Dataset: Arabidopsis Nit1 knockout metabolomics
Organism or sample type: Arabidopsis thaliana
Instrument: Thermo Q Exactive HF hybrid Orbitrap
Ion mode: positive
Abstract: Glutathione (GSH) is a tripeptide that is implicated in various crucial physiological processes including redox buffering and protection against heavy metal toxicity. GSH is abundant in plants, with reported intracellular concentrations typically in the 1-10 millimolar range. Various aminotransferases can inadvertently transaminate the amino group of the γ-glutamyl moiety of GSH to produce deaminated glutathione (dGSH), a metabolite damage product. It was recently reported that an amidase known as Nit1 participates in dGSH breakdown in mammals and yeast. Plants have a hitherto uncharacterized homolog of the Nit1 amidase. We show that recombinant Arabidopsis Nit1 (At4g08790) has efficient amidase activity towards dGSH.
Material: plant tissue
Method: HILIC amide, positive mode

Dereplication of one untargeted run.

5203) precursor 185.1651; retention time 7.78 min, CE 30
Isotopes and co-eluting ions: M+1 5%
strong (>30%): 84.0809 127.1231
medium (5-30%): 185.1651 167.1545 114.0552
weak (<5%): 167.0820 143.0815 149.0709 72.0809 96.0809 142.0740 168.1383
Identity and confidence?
Ion formula C10H21N2O+; adduct and structure open.
Annotated peaks: 72.0809 = C4H10N+; 84.0809 = C5H10N+; 96.0809 = C6H10N+; 127.1231 = C7H15N2+; 167.1545 = C10H19N2+; 185.1651 = C10H21N2O+ precursor

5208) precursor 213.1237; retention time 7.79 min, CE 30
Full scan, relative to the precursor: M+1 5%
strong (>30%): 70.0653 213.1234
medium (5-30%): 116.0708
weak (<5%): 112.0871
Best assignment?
Ion formula C10H17N2O3+; adduct and structure open. Likely class: Carboxylic acids and derivatives.
Annotated peaks: 70.0653 = C4H8N+; 116.0708 = C5H10NO2+; 213.1234 = C10H17N2O3+ precursor

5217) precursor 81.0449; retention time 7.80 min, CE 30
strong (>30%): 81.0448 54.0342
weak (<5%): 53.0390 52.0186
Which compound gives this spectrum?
Ion formula C4H5N2+; adduct and structure open. May be an in-source fragment.
Annotated peaks: 52.0186 = C3H2N+; 54.0342 = C3H4N+; 81.0448 = C4H5N2+ precursor

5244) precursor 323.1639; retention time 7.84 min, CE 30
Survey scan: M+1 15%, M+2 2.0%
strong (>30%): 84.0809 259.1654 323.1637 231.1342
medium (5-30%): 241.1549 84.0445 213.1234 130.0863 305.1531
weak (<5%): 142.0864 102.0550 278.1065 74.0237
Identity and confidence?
Best ion formula, uncertain: C13H27N2O5S+. Likely class: Carboxylic acids and derivatives.
Annotated peaks: 84.0445 = C4H6NO+; 84.0809 = C5H10N+; 130.0863 = C6H12NO2+; 142.0864 = C7H12NO2+; 213.1234 = C10H17N2O3+; 231.1342 = C10H19N2O4+; 241.1549 = C12H21N2O3+; 259.1654 = C12H23N2O4+; 305.1531 = C13H25N2O4S+; 323.1637 = C13H27N2O5S+ precursor

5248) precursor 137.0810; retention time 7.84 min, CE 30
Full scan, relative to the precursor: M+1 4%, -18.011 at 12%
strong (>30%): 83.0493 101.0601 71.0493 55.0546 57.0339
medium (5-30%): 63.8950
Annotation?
Likely formula C5H12O4 ([M+H]+, ion C5H13O4+). Likely class: Organooxygen compounds.
Annotated peaks: 55.0546 = C4H7+; 57.0339 = C3H5O+; 71.0493 = C4H7O+; 83.0493 = C5H7O+; 101.0601 = C5H9O2+
Possible structures for C5H12O4 [M+H]+ (probability): Pentaerythritol, OCC(CO)(CO)CO: 0.44; 2-Methylerythritol, CC(O)(CO)C(O)CO: 0.08; 3-(hydroxymethyl)butane-1,2,4-triol, OCC(O)C(CO)CO: 0.07; 5-Deoxyribitol, CC(O)C(O)C(O)CO: 0.05; 2-Deoxy-erythro-pentitol, OCCC(O)C(O)CO: 0.04; other: 0.32

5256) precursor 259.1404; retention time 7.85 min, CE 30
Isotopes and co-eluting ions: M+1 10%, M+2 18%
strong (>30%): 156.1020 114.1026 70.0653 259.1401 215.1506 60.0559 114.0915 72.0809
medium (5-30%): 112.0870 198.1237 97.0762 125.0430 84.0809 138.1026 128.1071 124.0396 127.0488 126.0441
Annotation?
Likely formula C10H18N4O4 ([M+H]+, ion C10H19N4O4+). Likely class: Carboxylic acids and derivatives.
Annotated peaks: 70.0653 = C4H8N+; 72.0809 = C4H10N+; 84.0809 = C5H10N+; 97.0762 = C5H9N2+; 112.0870 = C5H10N3+; 114.0915 = C6H12NO+; 114.1026 = C5H12N3+; 124.0396 = C6H6NO2+; 128.1071 = C7H14NO+; 138.1026 = C7H12N3+; 156.1020 = C8H14NO2+; 198.1237 = C9H16N3O2+; 215.1506 = C9H19N4O2+; 259.1401 = C10H19N4O4+ precursor

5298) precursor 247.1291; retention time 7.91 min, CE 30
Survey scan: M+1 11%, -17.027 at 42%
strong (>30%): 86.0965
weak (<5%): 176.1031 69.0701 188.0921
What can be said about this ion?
Likely formula C10H18N2O5 ([M+H]+, ion C10H19N2O5+).
Annotated peaks: 86.0965 = C5H12N+
Possible structures for C10H18N2O5 [M+H]+ (probability): Ile-Asp, CCC(C)C(N)C(=O)NC(CC(=O)O)C(=O)O: 0.46; Leu-Asp, CC(C)CC(N)C(=O)NC(CC(=O)O)C(=O)O: 0.06; other: 0.48

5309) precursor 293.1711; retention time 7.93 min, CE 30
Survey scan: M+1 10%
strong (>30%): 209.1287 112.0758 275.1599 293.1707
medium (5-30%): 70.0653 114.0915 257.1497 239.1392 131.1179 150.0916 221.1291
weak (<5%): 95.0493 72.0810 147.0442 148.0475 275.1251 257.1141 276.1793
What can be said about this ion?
Likely formula C12H24N2O6 ([M+H]+, ion C12H25N2O6+). Likely class: Organooxygen compounds.
Annotated peaks: 70.0653 = C4H8N+; 72.0810 = C4H10N+; 95.0493 = C6H7O+; 112.0758 = C6H10NO+; 114.0915 = C6H12NO+; 131.1179 = C6H15N2O+; 147.0442 = C9H7O2+; 150.0916 = C9H12NO+; 209.1287 = C11H17N2O2+; 221.1291 = C12H17N2O2+; 239.1392 = C12H19N2O3+; 257.1497 = C12H21N2O4+; 275.1599 = C12H23N2O5+; 293.1707 = C12H25N2O6+ precursor
Possible structures for C12H24N2O6 [M+H]+ (probability): CC(=O)NCCCCNCC(=O)C(O)C(O)C(O)CO (in silico): 0.16; other: 0.84

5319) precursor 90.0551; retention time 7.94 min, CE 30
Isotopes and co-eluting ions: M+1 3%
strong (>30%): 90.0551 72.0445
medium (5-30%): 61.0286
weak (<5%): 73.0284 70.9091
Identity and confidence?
Likely formula C3H7NO2 ([M+H]+, ion C3H8NO2+).
Annotated peaks: 61.0286 = C2H5O2+; 72.0445 = C3H6NO+; 73.0284 = C3H5O2+; 90.0551 = C3H8NO2+ precursor
Possible structures for C3H7NO2 [M+H]+ (probability): beta-Alanine, NCCC(=O)O: 0.12; other: 0.88

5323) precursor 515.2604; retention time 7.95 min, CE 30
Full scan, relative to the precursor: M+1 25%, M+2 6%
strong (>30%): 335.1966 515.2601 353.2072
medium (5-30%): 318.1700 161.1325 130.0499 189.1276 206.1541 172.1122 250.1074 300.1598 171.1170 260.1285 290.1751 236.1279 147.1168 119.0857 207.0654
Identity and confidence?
Best ion formula, uncertain: C24H39N2O10+.
Annotated peaks: 119.0857 = C9H11+; 130.0499 = C5H8NO3+; 147.1168 = C11H15+; 161.1325 = C12H17+; 171.1170 = C13H15+; 172.1122 = C12H14N+; 189.1276 = C13H17O+; 206.1541 = C13H20NO+; 207.0654 = C11H11O4+; 236.1279 = C13H18NO3+; 250.1074 = C13H16NO4+; 260.1285 = C15H18NO3+; 290.1751 = C17H24NO3+; 318.1700 = C18H24NO4+; 335.1966 = C18H27N2O4+; 353.2072 = C18H29N2O5+; 515.2601 = C24H39N2O10+ precursor

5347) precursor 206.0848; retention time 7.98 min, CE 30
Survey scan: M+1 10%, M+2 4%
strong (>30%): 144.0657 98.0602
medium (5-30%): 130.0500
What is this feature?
Ion formula C8H16NO3S+; adduct and structure open. Likely class: Carboxylic acids and derivatives.
Annotated peaks: 98.0602 = C5H8NO+; 130.0500 = C5H8NO3+; 144.0657 = C6H10NO3+

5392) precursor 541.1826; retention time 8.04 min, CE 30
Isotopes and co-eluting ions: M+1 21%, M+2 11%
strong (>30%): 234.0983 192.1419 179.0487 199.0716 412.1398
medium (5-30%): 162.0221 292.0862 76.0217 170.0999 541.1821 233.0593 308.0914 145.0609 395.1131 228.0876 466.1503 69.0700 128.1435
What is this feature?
Likely formula C20H36N4O7S3 ([M+H]+, ion C20H37N4O7S3+).
Annotated peaks: 69.0700 = C5H9+; 76.0217 = C2H6NS+; 128.1435 = C8H18N+; 145.0609 = C5H9N2O3+; 162.0221 = C5H8NO3S+; 170.0999 = C9H16NS+; 192.1419 = C9H22NOS+; 199.0716 = C8H11N2O4+; 292.0862 = C11H18NO6S+; 395.1131 = C15H27N2O4S3+; 412.1398 = C15H30N3O4S3+; 466.1503 = C18H32N3O5S3+; 541.1821 = C20H37N4O7S3+ precursor

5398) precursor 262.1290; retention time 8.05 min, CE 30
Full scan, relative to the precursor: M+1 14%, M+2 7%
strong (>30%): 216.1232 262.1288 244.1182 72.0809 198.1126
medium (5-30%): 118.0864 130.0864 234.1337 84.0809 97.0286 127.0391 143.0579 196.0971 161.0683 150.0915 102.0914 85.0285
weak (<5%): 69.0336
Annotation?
Ion formula C11H20NO6+; adduct and structure open. Likely class: Carboxylic acids and derivatives.
Annotated peaks: 69.0336 = C4H5O+; 72.0809 = C4H10N+; 84.0809 = C5H10N+; 85.0285 = C4H5O2+; 97.0286 = C5H5O2+; 102.0914 = C5H12NO+; 118.0864 = C5H12NO2+; 127.0391 = C6H7O3+; 130.0864 = C6H12NO2+; 150.0915 = C9H12NO+; 196.0971 = C10H14NO3+; 198.1126 = C10H16NO3+; 216.1232 = C10H18NO4+; 234.1337 = C10H20NO5+; 244.1182 = C11H18NO5+; 262.1288 = C11H20NO6+ precursor

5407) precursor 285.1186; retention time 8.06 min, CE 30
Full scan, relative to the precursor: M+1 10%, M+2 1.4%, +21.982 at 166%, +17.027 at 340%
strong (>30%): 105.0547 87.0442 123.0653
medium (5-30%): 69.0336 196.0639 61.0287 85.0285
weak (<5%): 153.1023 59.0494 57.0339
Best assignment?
Likely formula C10H20O9 ([M+H]+, ion C10H21O9+).
Annotated peaks: 61.0287 = C2H5O2+; 69.0336 = C4H5O+; 85.0285 = C4H5O2+; 87.0442 = C4H7O2+; 105.0547 = C4H9O3+; 123.0653 = C4H11O4+
Possible structures for C10H20O9 [M+H]+ (probability): 1-o-beta-d-mannopyranosyl-d-erythritol, OCC(O)C(O)COC1OC(CO)C(O)C(O)C1O: 0.18; OCC(O)C(CO)OC1OC(CO)C(O)C(O)C1O: 0.07; OCC1OC(OCC(O)(CO)CO)C(O)C(O)C1O: 0.05; other: 0.70

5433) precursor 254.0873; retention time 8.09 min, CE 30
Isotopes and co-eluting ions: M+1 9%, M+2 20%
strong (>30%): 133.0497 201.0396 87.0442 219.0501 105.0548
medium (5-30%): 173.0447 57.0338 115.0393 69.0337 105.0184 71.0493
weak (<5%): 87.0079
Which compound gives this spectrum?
Likely formula C8H12O8 ([M+NH4]+, ion C8H16NO8+). Likely class: Carboxylic acids and derivatives.
Annotated peaks: 57.0338 = C3H5O+; 69.0337 = C4H5O+; 71.0493 = C4H7O+; 87.0079 = C3H3O3+; 87.0442 = C4H7O2+; 105.0184 = C3H5O4+; 105.0548 = C4H9O3+; 115.0393 = C5H7O3+; 133.0497 = C5H9O4+; 173.0447 = C7H9O5+; 201.0396 = C8H9O6+; 219.0501 = C8H11O7+

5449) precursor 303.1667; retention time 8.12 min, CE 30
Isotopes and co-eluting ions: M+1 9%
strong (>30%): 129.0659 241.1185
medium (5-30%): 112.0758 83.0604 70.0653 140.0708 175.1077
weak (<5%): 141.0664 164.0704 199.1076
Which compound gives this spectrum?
Ion formula C12H23N4O5+; adduct and structure open. Likely class: Carboxylic acids and derivatives.
Annotated peaks: 70.0653 = C4H8N+; 83.0604 = C4H7N2+; 112.0758 = C6H10NO+; 129.0659 = C5H9N2O2+; 140.0708 = C7H10NO2+; 175.1077 = C7H15N2O3+; 241.1185 = C11H17N2O4+

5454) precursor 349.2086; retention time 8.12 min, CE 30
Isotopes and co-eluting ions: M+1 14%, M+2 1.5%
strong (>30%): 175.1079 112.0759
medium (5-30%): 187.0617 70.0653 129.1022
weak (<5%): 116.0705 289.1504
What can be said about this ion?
Ion formula C14H29N4O6+; adduct and structure open.
Annotated peaks: 70.0653 = C4H8N+; 112.0759 = C6H10NO+; 129.1022 = C6H13N2O+; 175.1079 = C7H15N2O3+; 187.0617 = C9H7N4O+

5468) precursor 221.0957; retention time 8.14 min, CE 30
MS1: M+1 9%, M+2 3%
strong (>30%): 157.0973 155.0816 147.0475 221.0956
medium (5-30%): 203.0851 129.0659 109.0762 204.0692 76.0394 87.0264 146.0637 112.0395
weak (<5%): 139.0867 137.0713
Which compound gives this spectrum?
Likely formula C8H16N2O3S ([M+H]+, ion C8H17N2O3S+).
Annotated peaks: 76.0394 = C2H6NO2+; 87.0264 = C4H7S+; 109.0762 = C6H9N2+; 112.0395 = C5H6NO2+; 129.0659 = C5H9N2O2+; 139.0867 = C7H11N2O+; 146.0637 = C6H12NOS+; 147.0475 = C6H11O2S+; 155.0816 = C7H11N2O2+; 157.0973 = C7H13N2O2+; 203.0851 = C8H15N2O2S+; 204.0692 = C8H14NO3S+; 221.0956 = C8H17N2O3S+ precursor

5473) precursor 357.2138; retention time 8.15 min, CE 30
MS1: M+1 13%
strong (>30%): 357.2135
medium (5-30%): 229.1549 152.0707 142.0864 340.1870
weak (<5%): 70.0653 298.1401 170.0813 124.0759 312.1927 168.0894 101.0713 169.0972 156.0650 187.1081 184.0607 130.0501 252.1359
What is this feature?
Best ion formula, uncertain: C16H29N4O5+. Likely class: Carboxylic acids and derivatives.
Annotated peaks: 70.0653 = C4H8N+; 101.0713 = C4H9N2O+; 124.0759 = C7H10NO+; 130.0501 = C5H8NO3+; 142.0864 = C7H12NO2+; 152.0707 = C8H10NO2+; 156.0650 = C7H10NO3+; 168.0894 = C8H12N2O2+•; 169.0972 = C8H13N2O2+; 170.0813 = C8H12NO3+; 184.0607 = C8H10NO4+; 187.1081 = C8H15N2O3+; 229.1549 = C11H21N2O3+; 298.1401 = C13H20N3O5+; 312.1927 = C15H26N3O4+; 340.1870 = C16H26N3O5+; 357.2135 = C16H29N4O5+ precursor

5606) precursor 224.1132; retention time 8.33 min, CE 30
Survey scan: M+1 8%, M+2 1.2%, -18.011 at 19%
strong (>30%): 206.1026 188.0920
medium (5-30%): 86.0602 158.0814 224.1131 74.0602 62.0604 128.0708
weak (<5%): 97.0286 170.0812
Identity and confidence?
Likely formula C8H17NO6 ([M+H]+, ion C8H18NO6+). Likely class: Organooxygen compounds.
Annotated peaks: 62.0604 = C2H8NO+; 74.0602 = C3H8NO+; 86.0602 = C4H8NO+; 97.0286 = C5H5O2+; 128.0708 = C6H10NO2+; 158.0814 = C7H12NO3+; 170.0812 = C8H12NO3+; 188.0920 = C8H14NO4+; 206.1026 = C8H16NO5+; 224.1131 = C8H18NO6+ precursor
Possible structures for C8H17NO6 [M+H]+ (probability): O=CC(NCCO)C(O)C(O)C(O)CO (in silico): 0.12; 3-(2-hydroxyethylamino)-6-(hydroxymethyl)oxane-2,4,5-triol, OCCNC1C(O)OC(CO)C(O)C1O: 0.07; OCCNCC1OC(O)(CO)C(O)C1O: 0.04; other: 0.77

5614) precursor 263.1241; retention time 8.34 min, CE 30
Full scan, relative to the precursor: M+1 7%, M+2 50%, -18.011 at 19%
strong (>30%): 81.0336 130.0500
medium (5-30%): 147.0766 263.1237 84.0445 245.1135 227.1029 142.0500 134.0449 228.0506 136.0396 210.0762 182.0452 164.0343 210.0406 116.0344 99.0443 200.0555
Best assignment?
Likely formula C10H18N2O6 ([M+H]+, ion C10H19N2O6+). Likely class: Carboxylic acids and derivatives.
Annotated peaks: 81.0336 = C5H5O+; 84.0445 = C4H6NO+; 99.0443 = C5H7O2+; 116.0344 = C4H6NO3+; 130.0500 = C5H8NO3+; 134.0449 = C4H8NO4+; 136.0396 = C7H6NO2+; 142.0500 = C6H8NO3+; 147.0766 = C5H11N2O3+; 164.0343 = C8H6NO3+; 182.0452 = C8H8NO4+; 200.0555 = C8H10NO5+; 210.0762 = C10H12NO4+; 227.1029 = C10H15N2O4+; 245.1135 = C10H17N2O5+; 263.1237 = C10H19N2O6+ precursor

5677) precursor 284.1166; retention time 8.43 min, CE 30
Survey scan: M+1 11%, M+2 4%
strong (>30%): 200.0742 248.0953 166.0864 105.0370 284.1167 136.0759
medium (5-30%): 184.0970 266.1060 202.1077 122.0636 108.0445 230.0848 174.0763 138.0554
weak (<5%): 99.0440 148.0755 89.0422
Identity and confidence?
Likely formula C10H21NO6S ([M+H]+, ion C10H22NO6S+).
Annotated peaks: 99.0440 = C5H7O2+; 105.0370 = C4H9OS+; 108.0445 = C6H6NO+; 122.0636 = C4H12NOS+; 136.0759 = C8H10NO+; 138.0554 = C7H8NO2+; 148.0755 = C9H10NO+; 166.0864 = C9H12NO2+; 174.0763 = C7H12NO4+; 184.0970 = C9H14NO3+; 200.0742 = C9H14NO2S+; 202.1077 = C9H16NO4+; 230.0848 = C10H16NO3S+; 248.0953 = C10H18NO4S+; 266.1060 = C10H20NO5S+; 284.1167 = C10H22NO6S+ precursor

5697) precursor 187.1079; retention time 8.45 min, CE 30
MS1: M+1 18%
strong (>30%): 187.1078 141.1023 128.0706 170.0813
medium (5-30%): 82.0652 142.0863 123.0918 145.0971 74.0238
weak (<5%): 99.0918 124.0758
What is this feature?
Ion formula C8H15N2O3+; adduct and structure open. Likely class: Carboxylic acids and derivatives.
Annotated peaks: 74.0238 = C2H4NO2+; 82.0652 = C5H8N+; 99.0918 = C5H11N2+; 123.0918 = C7H11N2+; 128.0706 = C6H10NO2+; 141.1023 = C7H13N2O+; 142.0863 = C7H12NO2+; 145.0971 = C6H13N2O2+; 170.0813 = C8H12NO3+; 187.1078 = C8H15N2O3+ precursor

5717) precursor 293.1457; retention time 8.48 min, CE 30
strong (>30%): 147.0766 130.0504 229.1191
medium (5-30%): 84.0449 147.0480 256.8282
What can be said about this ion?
Ion formula C10H21N4O6+; adduct and structure open.
Annotated peaks: 84.0449 = C4H6NO+; 130.0504 = C5H8NO3+; 147.0766 = C5H11N2O3+

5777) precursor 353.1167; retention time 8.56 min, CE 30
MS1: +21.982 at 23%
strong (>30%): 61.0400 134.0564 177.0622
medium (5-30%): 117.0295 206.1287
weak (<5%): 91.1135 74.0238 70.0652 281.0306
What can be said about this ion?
Ion formula C8H17N8O8+; adduct and structure open. Likely class: Carboxylic acids and derivatives.
Annotated peaks: 74.0238 = C2H4NO2+; 117.0295 = C3H5N2O3+; 134.0564 = C3H8N3O3+; 177.0622 = C4H9N4O4+
Possible structures for C4H8N4O4 [2M+H]+ (probability): Allantoic acid, NC(=O)NC(NC(N)=O)C(=O)O: 0.30; other: 0.70

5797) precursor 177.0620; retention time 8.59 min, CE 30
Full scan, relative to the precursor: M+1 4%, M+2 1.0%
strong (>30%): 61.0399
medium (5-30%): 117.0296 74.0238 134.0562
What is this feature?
Ion formula C4H9N4O4+; adduct and structure open. Likely class: Carboxylic acids and derivatives.
Annotated peaks: 74.0238 = C2H4NO2+; 117.0296 = C3H5N2O3+; 134.0562 = C3H8N3O3+

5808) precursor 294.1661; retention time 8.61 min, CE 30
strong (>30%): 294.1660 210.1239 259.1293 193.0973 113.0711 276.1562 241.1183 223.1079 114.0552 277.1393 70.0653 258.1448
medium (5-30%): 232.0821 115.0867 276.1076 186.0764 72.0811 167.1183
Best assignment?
Likely formula C11H23N3O6 ([M+H]+, ion C11H24N3O6+).
Annotated peaks: 70.0653 = C4H8N+; 72.0811 = C4H10N+; 113.0711 = C5H9N2O+; 114.0552 = C5H8NO2+; 115.0867 = C5H11N2O+; 167.1183 = C9H15N2O+; 186.0764 = C8H12NO4+; 193.0973 = C10H13N2O2+; 210.1239 = C10H16N3O2+; 223.1079 = C11H15N2O3+; 241.1183 = C11H17N2O4+; 258.1448 = C11H20N3O4+; 259.1293 = C11H19N2O5+; 276.1562 = C11H22N3O5+; 277.1393 = C11H21N2O6+; 294.1660 = C11H24N3O6+ precursor
Possible structures for C11H23N3O6 [M+H]+ (probability): NC(=O)NCCCCNCC(=O)C(O)C(O)C(O)CO (in silico): 0.15; other: 0.85

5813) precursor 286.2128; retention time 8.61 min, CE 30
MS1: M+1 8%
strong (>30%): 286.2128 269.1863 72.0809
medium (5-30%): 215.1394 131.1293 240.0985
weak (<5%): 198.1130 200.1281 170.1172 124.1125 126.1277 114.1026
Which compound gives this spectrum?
Likely formula C14H27N3O3 ([M+H]+, ion C14H28N3O3+).
Annotated peaks: 72.0809 = C4H10N+; 124.1125 = C8H14N+; 126.1277 = C8H16N+; 170.1172 = C9H16NO2+; 198.1130 = C10H16NO3+; 200.1281 = C10H18NO3+; 215.1394 = C10H19N2O3+; 269.1863 = C14H25N2O3+; 286.2128 = C14H28N3O3+ precursor

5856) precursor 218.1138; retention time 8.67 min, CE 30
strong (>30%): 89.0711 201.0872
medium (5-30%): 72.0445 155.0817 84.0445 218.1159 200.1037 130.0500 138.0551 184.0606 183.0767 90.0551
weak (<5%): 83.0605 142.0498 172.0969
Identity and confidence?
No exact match. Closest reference: gamma-Glutamylglutamine, NC(=O)CCC(NC(=O)CCC(N)C(=O)O)C(=O)O ([M+H]+ 276.1190), shifted by -58.0055 (-C2H2O2). Ion C8H16N3O4+, neutral C8H15N3O4. The link is tentative.
Annotated peaks: 72.0445 = C3H6NO+; 84.0445 = C4H6NO+; 89.0711 = C3H9N2O+; 90.0551 = C3H8NO2+; 130.0500 = C5H8NO3+; 138.0551 = C7H8NO2+; 155.0817 = C7H11N2O2+; 183.0767 = C8H11N2O3+; 201.0872 = C8H13N2O4+; 218.1159 = C8H16N3O4+ precursor
